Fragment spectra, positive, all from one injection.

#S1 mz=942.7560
46.0654 / 24%
67.0545 / 7% <C5H7+>
91.0540 / 8% <C7H7+>
93.0681 / 9%
95.0851 / 13% <C7H11+>
131.0837 / 7%
163.1483 / 7% <C12H19+>
173.1333 / 8%
187.1485 / 8% <C14H19+>
199.1477 / 11% <C15H19+>
201.1633 / 20% <C15H21+>
203.1796 / 10% <C15H23+>
215.1768 / 9%
259.2068 / 8%
267.2081 / 15%
285.2203 / 27% <C20H29O+>
339.2895 / 22% <C21H39O3+>
340.2936 / 9%
357.2439 / 7%
597.4844 / 18% <C39H65O4+>
621.4825 / 15%
623.4998 / 84% <C41H67O4+>
624.5013 / 14%
643.4706 / 9% <C43H63O4+>
649.5167 / 11% <C43H69O4+>
879.7487 / 7%
925.7313 / 7%
942.7520 / 100% <C61H100NO6+ precursor>
Annotation: Composition C61H100NO6+; not identified further. Estimated probability 0.97.

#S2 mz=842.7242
57.0695 / 5% <C4H9+>
69.0702 / 3%
71.0855 / 4% <C5H11+>
81.0699 / 3%
95.0852 / 4% <C7H11+>
105.0702 / 3%
173.1325 / 4%
187.1455 / 4%
201.1629 / 10% <C15H21+>
267.2108 / 12% <C20H27+>
268.2108 / 4%
285.2277 / 18%
287.2332 / 3%
313.2721 / 16% <C19H37O3+>
495.4375 / 5%
521.4582 / 7%
523.4711 / 100% <C33H63O4+>
524.4745 / 19%
569.4581 / 26% <C37H61O4+>
570.4533 / 4%
575.4981 / 8%
577.5135 / 5%
597.4854 / 20% <C39H65O4+>
598.4835 / 4% <C38H64NO4+>
599.5020 / 5% <C39H67O4+>
825.6948 / 16% <C53H93O6+ (loss of NH3)>
826.6941 / 4%
842.7203 / 31% <C53H96NO6+ precursor>
Annotation: Level 3: TG 50:5 | C53H92O6 | [M+NH4]+. Sum composition; the individual chains are not resolved.

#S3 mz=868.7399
67.0545 / 4%
95.0853 / 4% <C7H11+>
109.1016 / 5% <C8H13+>
121.1011 / 3%
123.1168 / 3%
147.1160 / 3%
163.1471 / 4%
241.1947 / 3%
243.2085 / 4%
259.2058 / 8% <C18H27O+>
261.2217 / 16% <C18H29O+>
317.2472 / 3%
335.2553 / 4%
337.2721 / 4%
547.4700 / 12% <C35H63O4+>
569.4540 / 7% <C37H61O4+>
571.4714 / 19% <C37H63O4+>
573.4876 / 100% <C37H65O4+>
574.4906 / 15%
575.5020 / 14% <C37H67O4+>
576.5068 / 3%
595.4706 / 54% <C39H63O4+>
596.4755 / 8%
597.4860 / 18% <C39H65O4+>
599.4998 / 4%
851.7114 / 29% <C55H95O6+ (loss of NH3)>
852.7118 / 6%
868.7362 / 57% <C55H98NO6+ precursor>
Annotation: triacylglycerol; TG 52:6; C55H94O6; [M+NH4]+. Only the total of carbons and double bonds is known.

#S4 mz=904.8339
577.5167 / 15% <C37H69O4+>
603.5331 / 49% <C39H71O4+>
604.5387 / 6%
605.5494 / 100% <C39H73O4+>
606.5511 / 16%
631.5656 / 13% <C41H75O4+>
632.5690 / 4%
887.8007 / 3%
904.8297 / 31% <C57H110NO6+ precursor>
Annotation: triacylglycerol; TG 54:2; C57H106O6; [M+NH4]+.

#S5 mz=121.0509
52.0184 / 4% <C3H2N+ (loss of C2H3N3)>
67.0292 / 23% <C3H3N2+ (loss of C2H2N2)>
94.0398 / 63% <C4H4N3+ (loss of HCN)>
121.0507 / 100% <C5H5N4+ precursor>
Annotation: Neutral formula C5H4N4 ([M+H]+); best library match Purine, SMILES c12cncnc1[nH]cn2.

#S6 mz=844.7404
263.2355 / 3%
545.4551 / 6% <C35H61O4+>
547.4706 / 61% <C35H63O4+>
548.4762 / 8%
573.4869 / 100% <C37H65O4+>
574.4906 / 15%
827.7103 / 9% <C53H95O6+ (loss of NH3)>
844.7360 / 19% <C53H98NO6+ precursor>
Annotation: [M+NH4]+ of TG 50:4, C53H94O6 (rule-based lipid annotation).

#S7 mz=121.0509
43.0294 / 2%
52.0184 / 3% <C3H2N+ (loss of C2H3N3)>
67.0293 / 25% <C3H3N2+ (loss of C2H2N2)>
67.0551 / 2%
94.0398 / 60% <C4H4N3+ (loss of HCN)>
121.0506 / 100% <C5H5N4+ precursor>
Annotation: Neutral formula C5H4N4 ([M+H]+); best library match Purine, SMILES c1ncc2nc[nH]c2n1.

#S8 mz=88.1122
41.0389 / 38% <C3H5+ (loss of C2H9N)>
43.0544 / 34% <C3H7+ (loss of C2H7N)>
44.0499 / 31% <C2H6N+ (loss of C3H8)>
46.0655 / 100% <C2H8N+ (loss of C3H6)>
58.0656 / 6% <C3H8N+ (loss of C2H6)>
60.0811 / 13% <C3H10N+ (loss of C2H4)>
88.1131 / 7%
Annotation: Ion formula probably C5H14N+. Estimated probability 0.89.

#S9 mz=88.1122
41.0391 / 40% <C3H5+ (loss of C2H9N)>
43.0544 / 59% <C3H7+ (loss of C2H7N)>
44.0501 / 20% <C2H6N+ (loss of C3H8)>
45.0339 / 4%
46.0655 / 100% <C2H8N+ (loss of C3H6)>
58.0658 / 5% <C3H8N+ (loss of C2H6)>
60.0807 / 6% <C3H10N+ (loss of C2H4)>
88.1121 / 9% <C5H14N+ precursor>
Annotation: Ion formula probably C5H14N+. Estimated probability 0.89.

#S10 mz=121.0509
52.0186 / 4% <C3H2N+ (loss of C2H3N3)>
67.0291 / 19% <C3H3N2+ (loss of C2H2N2)>
94.0399 / 69% <C4H4N3+ (loss of HCN)>
121.0506 / 100% <C5H5N4+ precursor>
Annotation: Putatively Purine (C5H4N4, [M+H]+): [nH]1cnc2cncnc12.

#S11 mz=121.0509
40.0179 / 2% <C2H2N+ (loss of C3H3N3)>
52.0184 / 7% <C3H2N+ (loss of C2H3N3)>
65.0384 / 2%
67.0293 / 17% <C3H3N2+ (loss of C2H2N2)>
94.0397 / 52% <C4H4N3+ (loss of HCN)>
121.0506 / 100% <C5H5N4+ precursor>
Annotation: [M+H]+, C5H4N4, c1ncc2nc[nH]c2n1, Purine [level 2].

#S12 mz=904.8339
577.5187 / 6% <C37H69O4+>
603.5338 / 49% <C39H71O4+>
604.5376 / 8%
605.5496 / 100% <C39H73O4+>
606.5510 / 12%
631.5660 / 6% <C41H75O4+>
904.8297 / 27% <C57H110NO6+ precursor>
Annotation: [M+NH4]+ of TG 54:2, C57H106O6 (rule-based lipid annotation).

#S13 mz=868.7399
81.0692 / 7% <C6H9+>
95.0851 / 7% <C7H11+>
109.1010 / 5% <C8H13+>
161.1317 / 10% <C12H17+>
163.1472 / 6% <C12H19+>
175.1476 / 11% <C13H19+>
241.1943 / 15% <C18H25+>
243.2094 / 7% <C18H27+>
259.2049 / 25% <C18H27O+>
261.2214 / 11% <C18H29O+>
263.2360 / 6% <C18H31O+>
287.2361 / 8% <C20H31O+>
313.2711 / 16%
337.2727 / 11% <C21H37O3+>
547.4702 / 43% <C35H63O4+>
569.4543 / 7% <C37H61O4+>
571.4702 / 48% <C37H63O4+>
572.4747 / 6%
573.4866 / 52% <C37H65O4+>
574.4888 / 8%
575.5025 / 100% <C37H67O4+>
576.5057 / 16%
595.4704 / 72% <C39H63O4+>
596.4729 / 13%
597.4860 / 11% <C39H65O4+>
851.7097 / 41% <C55H95O6+ (loss of NH3)>
852.7111 / 10%
868.7355 / 94% <C55H98NO6+ precursor>
Annotation: Lipid: TG 52:6 (C55H94O6, [M+NH4]+). Sum composition; the individual chains are not resolved.

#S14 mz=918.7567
81.0698 / 11% <C6H9+>
83.0854 / 5% <C6H11+>
107.0832 / 5%
121.1006 / 5% <C9H13+>
133.1010 / 15% <C10H13+>
149.1303 / 5%
175.1453 / 5%
203.1778 / 12%
261.2209 / 8% <C18H29O+>
269.2271 / 11% <C20H29+>
287.2370 / 9% <C20H31O+>
288.2381 / 7%
335.2564 / 10% <C21H35O3+>
337.2757 / 13% <C24H35N+•>
571.4713 / 6% <C37H63O4+>
597.4874 / 83% <C39H65O4+>
598.4956 / 8% <C42H64NO+>
599.5019 / 34% <C39H67O4+>
600.5042 / 5%
603.5302 / 19%
619.5291 / 50% <C39H71O5+>
620.5350 / 9%
621.4857 / 25% <C41H65O4+>
623.5007 / 29% <C41H67O4+>
624.5065 / 5%
901.7252 / 24% <C59H97O6+ (loss of NH3)>
902.7324 / 5%
918.7457 / 100% <C59H100NO6+ precursor>
Annotation: Lipid: TG 56:9 (C59H96O6, [M+NH4]+).

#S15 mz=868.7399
95.0854 / 6% <C7H11+>
161.1322 / 13% <C12H17+>
163.1487 / 7% <C12H19+>
175.1481 / 8% <C13H19+>
241.1941 / 11% <C18H25+>
243.2115 / 9%
259.2056 / 25% <C18H27O+>
261.2221 / 12% <C18H29O+>
263.2368 / 6% <C18H31O+>
287.2355 / 8% <C20H31O+>
313.2727 / 14% <C19H37O3+>
337.2732 / 9% <C21H37O3+>
547.4711 / 43% <C35H63O4+>
548.4739 / 6%
569.4545 / 8% <C37H61O4+>
571.4702 / 49% <C37H63O4+>
572.4739 / 7%
573.4863 / 54% <C37H65O4+>
574.4872 / 9%
575.5024 / 100% <C37H67O4+>
576.5062 / 14%
595.4707 / 72% <C39H63O4+>
596.4738 / 10%
597.4876 / 10% <C39H65O4+>
599.5017 / 6% <C39H67O4+>
851.7094 / 41% <C55H95O6+ (loss of NH3)>
852.7142 / 10%
868.7369 / 89% <C55H98NO6+ precursor>
Annotation: [M+NH4]+ of TG 52:6, C55H94O6 (rule-based lipid annotation).

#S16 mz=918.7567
95.0858 / 6% <C7H11+>
117.0696 / 4% <C9H9+>
121.1007 / 5% <C9H13+>
131.0851 / 5% <C10H11+>
133.1011 / 4% <C10H13+>
147.1159 / 4% <C11H15+>
175.1462 / 4%
201.1639 / 9% <C15H21+>
203.1806 / 7%
261.2222 / 4%
263.2369 / 4% <C18H31O+>
267.2108 / 10% <C20H27+>
269.2247 / 7%
285.2195 / 18%
287.2349 / 7%
337.2723 / 23% <C21H37O3+>
597.4868 / 44% <C39H65O4+>
598.4906 / 6%
599.5012 / 89% <C39H67O4+>
600.5063 / 15%
603.5352 / 4% <C39H71O4+>
619.5281 / 11% <C39H71O5+>
621.4862 / 52% <C41H65O4+>
622.4906 / 7%
623.5014 / 15% <C41H67O4+>
901.7219 / 24%
902.7294 / 8%
918.7519 / 100% <C59H100NO6+ precursor>
Annotation: Lipid: TG 56:9 (C59H96O6, [M+NH4]+).

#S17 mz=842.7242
85.1001 / 3%
95.0858 / 3%
159.1167 / 3%
175.1465 / 3%
199.1490 / 3%
201.1631 / 8% <C15H21+>
211.2045 / 3%
233.1895 / 5% <C16H25O+>
243.2097 / 4% <C18H27+>
267.2098 / 8% <C20H27+>
285.2281 / 18%
313.2738 / 8% <C19H37O3+>
495.4414 / 7% <C31H59O4+>
521.4579 / 7%
523.4711 / 100% <C33H63O4+>
524.4722 / 14%
543.4395 / 6% <C35H59O4+>
569.4543 / 20% <C37H61O4+>
575.5004 / 4% <C37H67O4+>
577.5172 / 7% <C37H69O4+>
597.4861 / 19% <C39H65O4+>
598.4893 / 4%
825.6942 / 11% <C53H93O6+ (loss of NH3)>
842.7214 / 29% <C53H96NO6+ precursor>
Annotation: Lipid: TG 50:5 (C53H92O6, [M+NH4]+).

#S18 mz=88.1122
41.0388 / 61% <C3H5+ (loss of C2H9N)>
43.0543 / 53% <C3H7+ (loss of C2H7N)>
44.0499 / 13% <C2H6N+ (loss of C3H8)>
46.0654 / 100% <C2H8N+ (loss of C3H6)>
58.0657 / 5% <C3H8N+ (loss of C2H6)>
60.0807 / 7% <C3H10N+ (loss of C2H4)>
88.1114 / 16% <C5H14N+ precursor>
Annotation: Ion formula probably C5H14N+. Estimated probability 0.89.

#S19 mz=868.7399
81.0697 / 3%
121.1006 / 3%
135.1158 / 3%
241.1945 / 3%
243.2101 / 5% <C18H27+>
259.2048 / 8% <C18H27O+>
261.2206 / 17% <C18H29O+>
262.2228 / 3%
311.2565 / 3%
313.2732 / 3%
317.2473 / 4% <C21H33O2+>
547.4715 / 9% <C35H63O4+>
569.4537 / 10% <C37H61O4+>
571.4708 / 16% <C37H63O4+>
572.4735 / 3%
573.4867 / 100% <C37H65O4+>
574.4905 / 17%
575.5013 / 12% <C37H67O4+>
595.4720 / 44% <C39H63O4+>
596.4758 / 6%
597.4868 / 16% <C39H65O4+>
598.4894 / 4%
599.5013 / 5% <C39H67O4+>
851.7086 / 29% <C55H95O6+ (loss of NH3)>
852.7125 / 6%
868.7372 / 56% <C55H98NO6+ precursor>
Annotation: Lipid: TG 52:6 (C55H94O6, [M+NH4]+).

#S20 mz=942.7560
46.0646 / 15%
67.0540 / 12% <C5H7+>
81.0694 / 9% <C6H9+>
93.0705 / 11% <C7H9+>
95.0861 / 11% <C7H11+>
105.0677 / 9%
119.0830 / 12%
121.1006 / 8% <C9H13+>
133.1006 / 14% <C10H13+>
201.1655 / 7%
203.1790 / 7% <C15H23+>
267.2104 / 13% <C20H27+>
285.2205 / 17% <C20H29O+>
339.2902 / 25% <C21H39O3+>
359.2582 / 7% <C23H35O3+>
547.4514 / 6% <C38H59O2+>
597.4855 / 17% <C39H65O4+>
598.4897 / 9%
621.4874 / 14% <C41H65O4+>
623.5010 / 85% <C41H67O4+>
624.5070 / 22%
643.4772 / 12% <C39H65NO6+•>
644.4717 / 7%
647.5029 / 7% <C43H67O4+>
879.7439 / 8%
925.7195 / 7%
925.7775 / 7%
942.7517 / 100% <C61H100NO6+ precursor>
Annotation: C61H100NO6+; most likely C61H96O6 as [M+NH4]+. No structure assigned. Class: Glycerolipids. Estimated probability 0.97.

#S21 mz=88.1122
41.0392 / 35% <C3H5+ (loss of C2H9N)>
43.0546 / 53% <C3H7+ (loss of C2H7N)>
44.0497 / 12% <C2H6N+ (loss of C3H8)>
46.0656 / 100% <C2H8N+ (loss of C3H6)>
55.9339 / 5%
58.0651 / 3%
59.9308 / 7%
60.0809 / 14% <C3H10N+ (loss of C2H4)>
88.1127 / 16% <C5H14N+ precursor>
Annotation: Ion formula probably C5H14N+. Estimated probability 0.89.

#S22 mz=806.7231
81.0698 / 14% <C6H9+>
83.0849 / 4%
135.1177 / 3%
137.1324 / 4%
149.1319 / 4%
183.1742 / 3%
184.0729 / 8%
263.2373 / 8% <C18H31O+>
313.2704 / 4%
319.2620 / 4%
507.4419 / 19% <C32H59O4+>
509.4561 / 100% <C32H61O4+>
510.4582 / 14%
519.4360 / 18%
521.4516 / 18%
533.4556 / 16% <C34H61O4+>
534.4573 / 6%
535.4706 / 20% <C34H63O4+>
547.4687 / 43%
548.4704 / 7%
549.4896 / 3%
561.4851 / 64% <C36H65O4+>
562.4885 / 5%
575.5032 / 24% <C37H67O4+>
576.5048 / 5%
581.0530 / 4%
589.5156 / 21%
806.7208 / 31% <C50H96NO6+ precursor>
Annotation: triacylglycerol; TG 47:2; C50H92O6; [M+NH4]+. Only the total of carbons and double bonds is known.

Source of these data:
Source: Homo sapiens
Mass spectrometer: 6545 Q-TOF LC/MS
Study design: The study tests how chromatographic conditions affect compound identification in untargeted metabolomics of human samples. HILIC and reversed-phase LC were compared while varying injection volume, sample dilution, gradient length and iterative acquisition.
Dose: 40 uL injection
Dataset: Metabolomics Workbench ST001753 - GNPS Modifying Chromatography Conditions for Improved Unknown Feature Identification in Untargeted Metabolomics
Tags: GNPS
